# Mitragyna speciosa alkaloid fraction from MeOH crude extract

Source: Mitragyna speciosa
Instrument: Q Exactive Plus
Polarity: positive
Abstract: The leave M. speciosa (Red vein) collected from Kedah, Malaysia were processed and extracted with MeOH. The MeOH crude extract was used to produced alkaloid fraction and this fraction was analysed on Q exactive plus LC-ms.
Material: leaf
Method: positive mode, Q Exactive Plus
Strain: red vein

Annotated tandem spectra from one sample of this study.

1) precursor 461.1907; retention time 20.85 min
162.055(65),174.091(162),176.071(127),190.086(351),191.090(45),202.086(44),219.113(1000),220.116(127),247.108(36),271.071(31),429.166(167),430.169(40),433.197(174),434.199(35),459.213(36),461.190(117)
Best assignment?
Likely formula C23H28N2O8 ([M+H]+, ion C23H29N2O8+). (p = 0.97)

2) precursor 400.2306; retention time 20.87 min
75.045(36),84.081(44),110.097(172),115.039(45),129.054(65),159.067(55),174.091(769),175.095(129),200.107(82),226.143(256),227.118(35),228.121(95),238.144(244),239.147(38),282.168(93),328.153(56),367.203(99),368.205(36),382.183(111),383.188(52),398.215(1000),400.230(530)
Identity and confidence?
Unknown.

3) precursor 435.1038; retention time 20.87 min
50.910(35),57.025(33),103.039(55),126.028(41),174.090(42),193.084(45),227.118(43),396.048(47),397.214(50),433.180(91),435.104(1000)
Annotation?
Unknown.

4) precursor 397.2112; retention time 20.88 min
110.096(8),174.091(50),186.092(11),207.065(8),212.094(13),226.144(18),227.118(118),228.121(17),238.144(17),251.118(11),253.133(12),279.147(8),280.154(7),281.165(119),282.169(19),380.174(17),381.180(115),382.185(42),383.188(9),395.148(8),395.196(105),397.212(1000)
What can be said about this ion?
Fragments: 381.180 C22H25N2O4+, 281.165 C18H21N2O+, 238.144 C13H20NO3+, 227.118 C14H15N2O+, 226.144 C12H20NO3+, 174.091 C11H12NO+. Likely formula C23H28N2O4 ([M+H]+, ion C23H29N2O4+). (p = 0.95)

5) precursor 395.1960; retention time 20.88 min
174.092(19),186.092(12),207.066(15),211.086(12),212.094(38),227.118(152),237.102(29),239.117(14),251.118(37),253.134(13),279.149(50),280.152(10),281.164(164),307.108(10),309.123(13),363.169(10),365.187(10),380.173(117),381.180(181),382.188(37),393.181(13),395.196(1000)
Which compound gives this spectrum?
Assigned ions: 381.180 C22H25N2O4+, 281.164 C18H21N2O+. The ion is C23H27N2O4+. May be an in-source fragment. (p = 0.99)

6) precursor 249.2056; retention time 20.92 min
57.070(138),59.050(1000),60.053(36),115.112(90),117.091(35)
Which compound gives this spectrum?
Main product ions: 115.112 C7H15O+, 59.050 C3H7O+, 57.070 C4H9+. Likely formula C13H28O4 ([M+H]+, ion C13H29O4+). Likely class: Organooxygen compounds. (p = 0.99).
Ranked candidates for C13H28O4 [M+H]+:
  Tri(propylene glycol) butyl ether, CCCCOCC(C)OCC(C)OCC(C)O: 11%
  2-[2-(2-butoxypropoxy)propoxy]propan-1-ol, CCCCOC(C)COC(C)COC(C)CO: 4%
  3-[3-(3-butoxypropoxy)propoxy]propan-1-ol, CCCCOCCCOCCCOCCCO: 3%
  something else: 82%

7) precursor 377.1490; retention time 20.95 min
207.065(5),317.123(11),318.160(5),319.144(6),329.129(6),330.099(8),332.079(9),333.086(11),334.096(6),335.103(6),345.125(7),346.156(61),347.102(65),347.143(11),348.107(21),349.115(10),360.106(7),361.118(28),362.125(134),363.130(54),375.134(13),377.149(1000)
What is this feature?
Unknown.

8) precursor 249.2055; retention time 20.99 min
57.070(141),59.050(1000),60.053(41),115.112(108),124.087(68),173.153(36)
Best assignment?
Main product ions: 115.112 C7H15O+, 59.050 C3H7O+, 57.070 C4H9+. Likely formula C13H28O4 ([M+H]+, ion C13H29O4+). Likely class: Organooxygen compounds. (p = 0.99).
Ranked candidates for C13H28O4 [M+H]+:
  Tri(propylene glycol) butyl ether, CCCCOCC(C)OCC(C)OCC(C)O: 11%
  2-[2-(2-butoxypropoxy)propoxy]propan-1-ol, CCCCOC(C)COC(C)COC(C)CO: 4%
  3-[3-(3-butoxypropoxy)propoxy]propan-1-ol, CCCCOCCCOCCCOCCCO: 3%
  something else: 82%

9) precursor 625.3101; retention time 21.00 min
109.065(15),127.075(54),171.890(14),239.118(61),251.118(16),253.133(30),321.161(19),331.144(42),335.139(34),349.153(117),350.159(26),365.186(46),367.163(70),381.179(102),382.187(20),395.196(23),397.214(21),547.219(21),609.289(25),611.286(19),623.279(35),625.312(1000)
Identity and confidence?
Not annotated.

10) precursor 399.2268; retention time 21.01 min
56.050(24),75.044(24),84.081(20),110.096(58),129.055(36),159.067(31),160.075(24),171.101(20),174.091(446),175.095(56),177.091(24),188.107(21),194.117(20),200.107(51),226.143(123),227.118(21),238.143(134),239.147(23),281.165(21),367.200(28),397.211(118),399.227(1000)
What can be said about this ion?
Main product ions: 238.143 C13H20NO3+, 174.091 C11H12NO+. C23H30N2O4, [M+H]+: Mitragynine or an isomer (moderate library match). CCC1CN2CCc3c([nH]c4cccc(OC)c34)C2CC1C(=COC)C(=O)OC. Belongs to Alkaloids and derivatives / Corynanthean-type alkaloids.

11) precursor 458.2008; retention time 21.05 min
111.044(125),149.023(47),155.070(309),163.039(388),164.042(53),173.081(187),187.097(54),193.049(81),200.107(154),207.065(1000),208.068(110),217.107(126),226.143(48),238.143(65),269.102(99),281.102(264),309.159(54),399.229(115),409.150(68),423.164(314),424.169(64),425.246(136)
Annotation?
Main product ions: 207.065 C11H11O4+, 163.039 C9H7O3+. Likely formula C21H28O10 ([M+NH4]+, ion C21H32NO10+). (p = 0.98)

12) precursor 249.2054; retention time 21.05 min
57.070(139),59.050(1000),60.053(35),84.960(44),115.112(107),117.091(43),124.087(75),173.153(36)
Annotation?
Main product ions: 117.091 C6H13O2+, 115.112 C7H15O+, 59.050 C3H7O+, 57.070 C4H9+. Likely formula C13H28O4 ([M+H]+, ion C13H29O4+). Likely class: Organooxygen compounds. (p = 0.99).
Ranked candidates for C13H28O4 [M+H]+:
  Tri(propylene glycol) butyl ether, CCCCOCC(C)OCC(C)OCC(C)O: 11%
  2-[2-(2-butoxypropoxy)propoxy]propan-1-ol, CCCCOC(C)COC(C)COC(C)CO: 4%
  3-[3-(3-butoxypropoxy)propoxy]propan-1-ol, CCCCOCCCOCCCOCCCO: 3%
  something else: 82%

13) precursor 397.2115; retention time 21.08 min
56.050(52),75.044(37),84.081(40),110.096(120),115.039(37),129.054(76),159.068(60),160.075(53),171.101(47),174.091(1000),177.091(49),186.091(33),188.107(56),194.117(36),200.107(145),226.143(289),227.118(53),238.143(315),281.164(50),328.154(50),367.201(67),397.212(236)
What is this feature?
Main product ions: 238.143 C13H20NO3+, 174.091 C11H12NO+. Likely formula C23H28N2O4 ([M+H]+, ion C23H29N2O4+). (p = 0.92).
Ranked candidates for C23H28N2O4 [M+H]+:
  Paynantheine, C=CC1CN2CCc3c([nH]c4cccc(OC)c34)C2CC1C(=COC)C(=O)OC: 45%
  something else: 55%

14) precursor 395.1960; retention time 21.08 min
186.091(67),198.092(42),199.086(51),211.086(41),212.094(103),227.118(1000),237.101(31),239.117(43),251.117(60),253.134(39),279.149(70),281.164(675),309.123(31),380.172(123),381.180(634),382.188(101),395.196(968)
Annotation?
Fragment formulas: 381.180 C22H25N2O4+, 281.164 C18H21N2O+, 279.149 C18H19N2O+, 251.117 C16H15N2O+, 227.118 C14H15N2O+, 186.091 C12H12NO+. The ion is C23H27N2O4+. (p = 0.99).
Ranked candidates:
  C=CC1CN2CCC3=c4c(OC)cccc4=NC3=C2CC1C(=COC)C(=O)OC as [M+H]+: 16%
  C=CC1C[N+]2([O-])CCc3c([nH]c4cccc(OC)c34)C2CC1C(=COC)C(=O)OC as [M+H-H2O]+: 9%
  something else: 75%

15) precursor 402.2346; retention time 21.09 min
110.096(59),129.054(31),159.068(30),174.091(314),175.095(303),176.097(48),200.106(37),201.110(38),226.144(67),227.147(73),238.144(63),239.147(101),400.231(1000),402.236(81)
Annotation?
Unknown.

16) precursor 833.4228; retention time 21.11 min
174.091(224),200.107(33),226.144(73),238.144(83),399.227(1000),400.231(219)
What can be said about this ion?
Not annotated.

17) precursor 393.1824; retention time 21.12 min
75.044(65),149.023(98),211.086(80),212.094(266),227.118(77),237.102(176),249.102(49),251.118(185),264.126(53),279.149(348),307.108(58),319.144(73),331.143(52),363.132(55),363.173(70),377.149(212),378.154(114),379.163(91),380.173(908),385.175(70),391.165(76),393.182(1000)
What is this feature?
Fragments: 377.149 C22H21N2O4+, 279.149 C18H19N2O+, 251.118 C16H15N2O+, 237.102 C15H13N2O+. The ion is C23H25N2O4+. (p = 0.91)

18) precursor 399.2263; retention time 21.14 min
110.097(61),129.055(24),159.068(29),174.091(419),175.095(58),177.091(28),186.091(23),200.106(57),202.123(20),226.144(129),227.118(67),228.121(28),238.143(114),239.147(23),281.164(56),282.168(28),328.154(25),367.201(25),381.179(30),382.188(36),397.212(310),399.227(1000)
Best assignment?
Tentative: Mitragynine (C23H30N2O4, [M+H]+), C1C(CC)C(C(=COC)C(=O)OC)CC2c3[nH]c4cccc(OC)c4c3CCN12, or a close isomer. Compound class: Corynanthean-type alkaloids. Possibly an in-source product of 16.

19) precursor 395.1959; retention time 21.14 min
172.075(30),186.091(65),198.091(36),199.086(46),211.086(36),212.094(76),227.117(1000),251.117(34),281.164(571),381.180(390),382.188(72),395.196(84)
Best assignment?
Assigned ions: 281.164 C18H21N2O+, 227.117 C14H15N2O+. The ion is C23H27N2O4+. (p = 0.99).
Ranked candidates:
  C=CC1CN2CCC3=c4c(OC)cccc4=NC3=C2CC1C(=COC)C(=O)OC as [M+H]+: 16%
  C=CC1C[N+]2([O-])CCc3c([nH]c4cccc(OC)c34)C2CC1C(=COC)C(=O)OC as [M+H-H2O]+: 9%
  something else: 75%

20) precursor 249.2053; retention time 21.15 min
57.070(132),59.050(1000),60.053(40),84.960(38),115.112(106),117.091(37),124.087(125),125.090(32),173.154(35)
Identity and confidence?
Assigned ions: 115.112 C7H15O+, 59.050 C3H7O+, 57.070 C4H9+. Likely formula C13H28O4 ([M+H]+, ion C13H29O4+). Likely class: Organooxygen compounds. (p = 0.99).
Ranked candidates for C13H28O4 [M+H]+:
  Tri(propylene glycol) butyl ether, CCCCOCC(C)OCC(C)OCC(C)O: 11%
  2-[2-(2-butoxypropoxy)propoxy]propan-1-ol, CCCCOC(C)COC(C)COC(C)CO: 4%
  3-[3-(3-butoxypropoxy)propoxy]propan-1-ol, CCCCOCCCOCCCOCCCO: 3%
  something else: 82%
